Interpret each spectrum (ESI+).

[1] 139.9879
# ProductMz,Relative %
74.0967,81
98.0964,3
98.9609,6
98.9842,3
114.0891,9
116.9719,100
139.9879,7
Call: No confident match or formula. Retention time: 13.1 min.

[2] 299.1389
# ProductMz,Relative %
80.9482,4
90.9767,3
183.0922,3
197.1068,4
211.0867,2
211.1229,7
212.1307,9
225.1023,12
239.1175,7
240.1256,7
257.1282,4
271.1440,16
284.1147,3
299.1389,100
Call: Formula C17H18N2O3 ([M+H]+), rings plus double bonds: 10. No structure assigned. Retention time: 12.7 min.
Peaks: m/z 183.0922 C12H11N2+; m/z 197.1068 C13H13N2+; m/z 211.0867 C13H11N2O+; m/z 211.1229 C14H15N2+; m/z 212.1307 C14H16N2+•; m/z 225.1023 C14H13N2O+; m/z 239.1175 C15H15N2O+; m/z 240.1256 C15H16N2O+•; m/z 257.1282 C15H17N2O2+; m/z 271.1440 C16H19N2O2+; m/z 284.1147 C16H16N2O3+•; m/z 299.1389 C17H19N2O3+ (precursor)

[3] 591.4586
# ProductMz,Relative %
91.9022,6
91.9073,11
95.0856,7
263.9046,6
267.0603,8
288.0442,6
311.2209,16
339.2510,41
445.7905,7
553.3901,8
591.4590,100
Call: No annotation. Retention time: 12.9 min.

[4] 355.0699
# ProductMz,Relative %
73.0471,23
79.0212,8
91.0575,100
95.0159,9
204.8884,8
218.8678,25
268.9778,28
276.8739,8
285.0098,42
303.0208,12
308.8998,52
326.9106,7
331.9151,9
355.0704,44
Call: No annotation. Retention time: 13.0 min.

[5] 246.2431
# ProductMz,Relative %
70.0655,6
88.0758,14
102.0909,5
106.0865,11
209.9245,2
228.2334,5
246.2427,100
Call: Ion formula C14H32NO2+; adduct and structure open. Retention time: 12.0 min.

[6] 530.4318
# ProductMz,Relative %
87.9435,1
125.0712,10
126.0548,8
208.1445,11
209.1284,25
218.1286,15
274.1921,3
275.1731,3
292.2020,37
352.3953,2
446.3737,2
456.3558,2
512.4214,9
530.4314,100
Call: Ion formula probably C32H56N3O3+. Another ion of the same compound would help confirm this. Retention time: 13.0 min.
Peaks: m/z 125.0712 C6H9N2O+; m/z 126.0548 C6H8NO2+; m/z 208.1445 C11H18N3O+; m/z 209.1284 C11H17N2O2+; m/z 218.1286 C12H16N3O+; m/z 274.1921 C16H24N3O+; m/z 292.2020 C16H26N3O2+; m/z 446.3737 C27H48N3O2+; m/z 512.4214 C32H54N3O2+; m/z 530.4314 C32H56N3O3+ (precursor)

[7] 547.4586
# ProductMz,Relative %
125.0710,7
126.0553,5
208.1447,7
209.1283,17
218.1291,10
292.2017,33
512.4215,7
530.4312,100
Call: Ion formula probably C32H59N4O3+. Retention time: 13.0 min.
Peaks: m/z 125.0710 C6H9N2O+; m/z 126.0553 C6H8NO2+; m/z 208.1447 C11H18N3O+; m/z 209.1283 C11H17N2O2+; m/z 218.1291 C12H16N3O+; m/z 292.2017 C16H26N3O2+; m/z 512.4215 C32H54N3O2+; m/z 530.4312 C32H56N3O3+

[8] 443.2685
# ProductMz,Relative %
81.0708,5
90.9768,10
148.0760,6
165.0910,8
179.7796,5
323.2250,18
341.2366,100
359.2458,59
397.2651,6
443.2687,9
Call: Unassigned. Retention time: 11.9 min.

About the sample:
The study covers: Homo sapiens, Solanum lycopersicum
Mass spectrometer: Q Exactive
Preparation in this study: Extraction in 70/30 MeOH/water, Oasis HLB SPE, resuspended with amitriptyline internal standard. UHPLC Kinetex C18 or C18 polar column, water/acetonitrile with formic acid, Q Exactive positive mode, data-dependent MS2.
Group: mixture percent fecal 1_fecal 2_tomato_serum: 0_0_0_100
Method: C18 chromatography, positive mode, Q Exactive
Material: human serum (NIST SRM 1950)
Extract: 70/30 methanol/water, SPE
Study: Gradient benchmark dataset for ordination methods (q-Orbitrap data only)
